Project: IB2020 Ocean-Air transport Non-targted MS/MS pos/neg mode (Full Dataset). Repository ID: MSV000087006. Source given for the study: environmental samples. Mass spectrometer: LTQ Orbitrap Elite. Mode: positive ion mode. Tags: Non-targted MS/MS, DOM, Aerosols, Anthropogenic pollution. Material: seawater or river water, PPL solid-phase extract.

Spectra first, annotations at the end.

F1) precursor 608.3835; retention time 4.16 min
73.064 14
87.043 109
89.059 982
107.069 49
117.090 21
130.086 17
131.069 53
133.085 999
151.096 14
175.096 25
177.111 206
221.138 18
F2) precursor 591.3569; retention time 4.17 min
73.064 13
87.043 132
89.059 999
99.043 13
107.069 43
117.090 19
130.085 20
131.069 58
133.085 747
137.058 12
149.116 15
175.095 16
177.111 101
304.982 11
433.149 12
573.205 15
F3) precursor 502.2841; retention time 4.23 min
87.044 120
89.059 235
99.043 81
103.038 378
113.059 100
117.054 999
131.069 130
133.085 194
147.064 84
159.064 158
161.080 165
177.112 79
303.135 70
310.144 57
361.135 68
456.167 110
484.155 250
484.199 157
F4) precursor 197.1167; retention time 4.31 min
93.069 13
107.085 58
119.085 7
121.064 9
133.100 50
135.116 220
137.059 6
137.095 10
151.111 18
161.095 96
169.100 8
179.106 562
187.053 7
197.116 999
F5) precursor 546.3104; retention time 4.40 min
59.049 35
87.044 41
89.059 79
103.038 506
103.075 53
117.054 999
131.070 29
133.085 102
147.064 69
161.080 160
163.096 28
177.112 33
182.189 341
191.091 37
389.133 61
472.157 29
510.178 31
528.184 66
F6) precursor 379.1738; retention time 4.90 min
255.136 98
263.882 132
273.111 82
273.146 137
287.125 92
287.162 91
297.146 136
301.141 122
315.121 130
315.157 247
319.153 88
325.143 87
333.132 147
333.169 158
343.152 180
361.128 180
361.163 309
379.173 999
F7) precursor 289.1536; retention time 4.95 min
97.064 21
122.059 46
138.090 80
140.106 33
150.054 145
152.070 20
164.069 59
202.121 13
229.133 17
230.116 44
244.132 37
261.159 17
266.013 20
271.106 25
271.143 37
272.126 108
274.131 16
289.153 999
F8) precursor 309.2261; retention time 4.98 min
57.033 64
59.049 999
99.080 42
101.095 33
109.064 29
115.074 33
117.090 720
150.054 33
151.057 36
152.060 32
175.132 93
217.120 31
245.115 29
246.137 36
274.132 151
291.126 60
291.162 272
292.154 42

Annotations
F1 (608.3835): Formula C26H54O14, ion [M+NH4]+. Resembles HO-PEG13-OH (OCCOCCOCCOCCOCCOCCOCCOCCOCCOCCOCCOCCOCCO) but not peak for peak; possibly an isomer.
Peak formulas, by exact mass: 73.064: C4H9O+ | 87.043: C4H7O2+ | 89.059: C4H9O2+ | 117.090: C6H13O2+ | 133.085: C6H13O3+ | 177.111: C8H17O4+ | 221.138: C10H21O5+
F2 (591.3569): [M+H]+, C26H54O14, OCCOCCOCCOCCOCCOCCOCCOCCOCCOCCOCCOCCOCCO, HO-PEG13-OH [level 2].
Peak formulas, by exact mass: 87.043: C4H7O2+ | 89.059: C4H9O2+ | 117.090: C6H13O2+ | 131.069: C6H11O3+ | 133.085: C6H13O3+ | 175.095: C8H15O4+ | 177.111: C8H17O4+
F3 (502.2841): C21H44NO12+; most likely C21H40O12 as [M+NH4]+. No structure assigned. Likely class: Carboxylic acids and derivatives.
Peak formulas, by exact mass: 87.044: C4H7O2+ | 89.059: C4H9O2+ | 99.043: C5H7O2+ | 103.038: C4H7O3+ | 113.059: C6H9O2+ | 117.054: C5H9O3+ | 131.069: C6H11O3+ | 133.085: C6H13O3+ | 147.064: C6H11O4+ | 159.064: C7H11O4+ | 161.080: C7H13O4+ | 177.112: C8H17O4+
Ranked candidates for C21H40O12 [M+NH4]+: COC(=O)CCOCCOCCOCCOCCOCCOCCOCCOCC(=O)OC, p=0.10 | COC(=O)COCCOCCOCCOCCOCCOCCOCCOCCOC(C)=O, p=0.03 | something else, p=0.87
F4 (197.1167): [M+H]+ of Loliolide (C11H16O3); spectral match. CC1(C)CC(O)CC2(C)OC(=O)C=C12. Belongs to Benzofurans.
Peak formulas, by exact mass: 93.069: C7H9+ (loss of C4H8O3) | 107.085: C8H11+ (loss of C3H6O3) | 119.085: C9H11+ (loss of C2H6O3) | 121.064: C8H9O+ (loss of C3H8O2) | 133.100: C10H13+ (loss of CH2O2 + H2O) | 135.116: C10H15+ (loss of CH2O3) | 137.059: C8H9O2+ (loss of C3H8O) | 137.095: C9H13O+ (loss of C2H4O2) | 151.111: C10H15O+ (loss of CH2O2) | 161.095: C11H13O+ (loss of 2 H2O) | 179.106: C11H15O2+ (loss of H2O) | 197.116: C11H17O3+ precursor
F5 (546.3104): The ion is C23H48NO13+. Likely class: Carboxylic acids and derivatives.
Peak formulas, by exact mass: 87.044: C4H7O2+ | 89.059: C4H9O2+ | 103.038: C4H7O3+ | 103.075: C5H11O2+ | 117.054: C5H9O3+ | 133.085: C6H13O3+ | 147.064: C6H11O4+ | 161.080: C7H13O4+ | 182.189: C12H24N+
F6 (379.1738): C20H27O7+; most likely C20H26O7 as [M+H]+. No structure assigned.
Peak formulas, by exact mass: 255.136: C17H19O2+ (loss of C3H8O5) | 273.111: C16H17O4+ (loss of C4H10O3) | 273.146: C17H21O3+ (loss of C3H6O4) | 287.125: C17H19O4+ (loss of C3H8O3) | 287.162: C18H23O3+ (loss of C2H4O4) | 297.146: C19H21O3+ (loss of CH6O4) | 301.141: C18H21O4+ (loss of C2H6O3) | 315.121: C18H19O5+ (loss of C2H8O2) | 315.157: C19H23O4+ (loss of CH2O2 + H2O) | 319.153: C18H23O5+ (loss of C2H4O2) | 333.132: C18H21O6+ (loss of C2H6O) | 343.152: C20H23O5+ (loss of 2 H2O) | 361.163: C20H25O6+ (loss of H2O) | 379.173: C20H27O7+ precursor
F7 (289.1536): The ion is C16H21N2O3+.
Peak formulas, by exact mass: 97.064: C6H9O+ (loss of C10H12N2O2) | 122.059: C7H8NO+ (loss of C9H13NO2) | 138.090: C8H12NO+ (loss of C8H9NO2) | 140.106: C8H14NO+ (loss of C8H7NO2) | 150.054: C8H8NO2+ (loss of C8H13NO) | 152.070: C8H10NO2+ (loss of C8H11NO) | 164.069: C9H10NO2+ (loss of C7H11NO) | 202.121: C13H16NO+ (loss of C3H5NO2) | 229.133: C14H17N2O+ (loss of C2H4O2) | 230.116: C14H16NO2+ (loss of C2H5NO) | 244.132: C15H18NO2+ (loss of CH3NO) | 261.159: C15H21N2O2+ (loss of CO) | 271.143: C16H19N2O2+ (loss of H2O) | 272.126: C16H18NO3+ (loss of NH3) | 289.153: C16H21N2O3+ precursor
F8 (309.2261): C15H33O6+; most likely C15H32O6 as [M+H]+. No structure assigned.
Peak formulas, by exact mass: 57.033: C3H5O+ | 59.049: C3H7O+ | 99.080: C6H11O+ | 117.090: C6H13O2+ (loss of C9H20O4) | 175.132: C9H19O3+ (loss of C6H14O3)
Ranked candidates for C15H32O6 [M+H]+: PPG (5), CC(O)COC(C)COC(C)COC(C)COC(C)CO, p=0.30 | CC(O)COCC(C)OC(C)COCC(C)OC(C)CO, p=0.04 | CC(O)COC(C)COCC(C)OCC(C)OCC(C)O, p=0.04 | something else, p=0.62
